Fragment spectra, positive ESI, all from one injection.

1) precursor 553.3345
- 70.0654 <0.148> <C4H8N+>
- 147.0762 <0.118> <C5H11N2O3+>
- 183.1488 <0.093>
- 211.1447 <0.097> <C11H19N2O2+>
- 229.1541 <0.048> <C11H21N2O3+>
- 244.1288 <0.319> <C10H18N3O4+>
- 245.1121 <0.133> <C8H15N5O4+•>
- 291.1451 <1.000>
- 292.1481 <0.318>
- 326.2082 <0.044> <C16H28N3O4+>
- 553.3340 <0.377> <C26H45N6O7+ (precursor)>
ID: Likely formula C26H44N6O7 ([M+H]+, ion C26H45N6O7+). RT 1.9 min.
Chance of each structure for C26H44N6O7 [M+H]+: 0.29 CC(C)CC(N)C(=O)N1CCCC1C(=O)NC(C(=O)N1CCCC1C(=O)NC(CCC(N)=O)C(=O)O)C(C)C; 0.04 CCC(C)C(N)C(=O)N1CCCC1C(=O)NC(C(=O)N1CCCC1C(=O)NC(CCC(N)=O)C(=O)O)C(C)C (in silico); 0.67 something else

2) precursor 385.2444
- 70.0653 <0.477> <C4H8N+>
- 86.0965 <0.142> <C5H12N+>
- 110.0717 <0.066> <C5H8N3+>
- 127.0866 <0.324> <C6H11N2O+>
- 155.0817 <0.177> <C7H11N2O2+>
- 215.1388 <1.000> <C10H19N2O3+ (loss of C8H14N2O2)>
- 216.1421 <0.106>
- 272.1602 <0.193> <C12H22N3O4+ (loss of C6H11NO)>
- 385.2443 <0.250> <C18H33N4O5+ (precursor)>
ID: Likely formula C18H32N4O5 ([M+H]+, ion C18H33N4O5+). RT 1.9 min.
Chance of each structure for C18H32N4O5 [M+H]+: 0.11 CC(C)CC(N)C(=O)NCC(=O)N1CCCC1C(=O)NC(C(=O)O)C(C)C (in silico); 0.09 CCC(C)C(N)C(=O)NCC(=O)N1CCCC1C(=O)NC(C(=O)O)C(C)C (in silico); 0.80 something else

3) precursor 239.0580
- 110.0708 <0.049>
- 117.0574 <0.372> <C8H7N+•>
- 131.0726 <0.062>
- 143.0726 <0.276> <C10H9N+•>
- 152.0260 <0.387> <C8H7ClN+ (loss of C3H5NO2)>
- 154.0233 <0.077>
- 158.0833 <0.195> <C10H10N2+•>
- 164.0266 <0.058> <C9H7ClN+ (loss of C2H5NO2)>
- 166.0410 <0.073> <C9H9ClN+ (loss of C2H3NO2)>
- 176.0255 <0.051> <C10H7ClN+ (loss of CH5NO2)>
- 177.0338 <0.061>
- 178.0417 <0.067> <C10H9ClN+ (loss of CH3NO2)>
- 180.0210 <0.518> <C9H7ClNO+ (loss of C2H5NO)>
- 181.0234 <0.046>
- 182.0185 <0.100>
- 193.0526 <0.125> <C10H10ClN2+ (loss of CH2O2)>
- 204.0199 <0.044>
- 222.0314 <1.000> <C11H9ClNO2+ (loss of NH3)>
- 223.0346 <0.110>
- 224.0291 <0.244>
ID: Likely formula C11H11ClN2O2 ([M+H]+, ion C11H12ClN2O2+). RT 1.9 min.
Chance of each structure for C11H11ClN2O2 [M+H]+: 0.15 NC(Cc1c[nH]c2c(Cl)cccc12)C(=O)O; 0.10 NC(Cc1c[nH]c2cc(Cl)ccc12)C(=O)O; 0.04 5-chloro-dl-tryptophan, NC(Cc1c[nH]c2ccc(Cl)cc12)C(=O)O; 0.03 2-amino-3-(4-chloro-1H-indol-3-yl)propanoic acid, NC(Cc1c[nH]c2cccc(Cl)c12)C(=O)O; 0.68 something else

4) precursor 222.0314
- 117.0574 <0.910> <C8H7N+•>
- 118.0604 <0.066>
- 141.0574 <0.098>
- 142.0646 <0.055> <C10H8N+ (loss of CHClO2)>
- 143.0730 <0.411> <C10H9N+•>
- 149.0156 <0.074> <C9H6Cl+ (loss of C2H3NO2)>
- 152.0261 <0.458> <C8H7ClN+ (loss of C3H2O2)>
- 154.0232 <0.067>
- 176.0265 <0.100> <C10H7ClN+ (loss of CH2O2)>
- 177.0341 <0.149> <C10H8ClN+•>
- 178.0416 <0.165> <C10H9ClN+ (loss of CO2)>
- 180.0211 <1.000> <C9H7ClNO+ (loss of C2H2O)>
- 181.0246 <0.102>
- 182.0186 <0.184>
- 204.0204 <0.062> <C11H7ClNO+ (loss of H2O)>
- 222.0319 <0.596> <C11H9ClNO2+ (precursor)>
ID: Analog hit: Indolelactic acid | O=C(O)C(O)Cc1c[nH]c2ccccc12 | [M+H-H2O]+ | delta +33.9610 | +Cl -H. (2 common, 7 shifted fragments) Ion formula C11H9ClNO2+. Treat the relationship as a lead only. Co-elutes with scan 3, which gives this ion as a fragment: possibly formed in the source. RT 1.9 min.

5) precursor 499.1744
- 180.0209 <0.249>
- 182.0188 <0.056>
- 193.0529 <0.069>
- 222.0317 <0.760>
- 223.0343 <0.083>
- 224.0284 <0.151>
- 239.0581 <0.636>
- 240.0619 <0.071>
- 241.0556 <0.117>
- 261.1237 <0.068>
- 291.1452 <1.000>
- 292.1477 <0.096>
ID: Unknown. RT 1.9 min.

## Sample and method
Source: Burkholderia
Acquired on: impact
Extract: solid-phase extraction
Strain: Burkholderia ambifaria H14274
Time: 24 h
Medium: LB
Title: Burkholderia trimethoprim LB
Tags: Burkholderia, Trimethoprim
MassIVE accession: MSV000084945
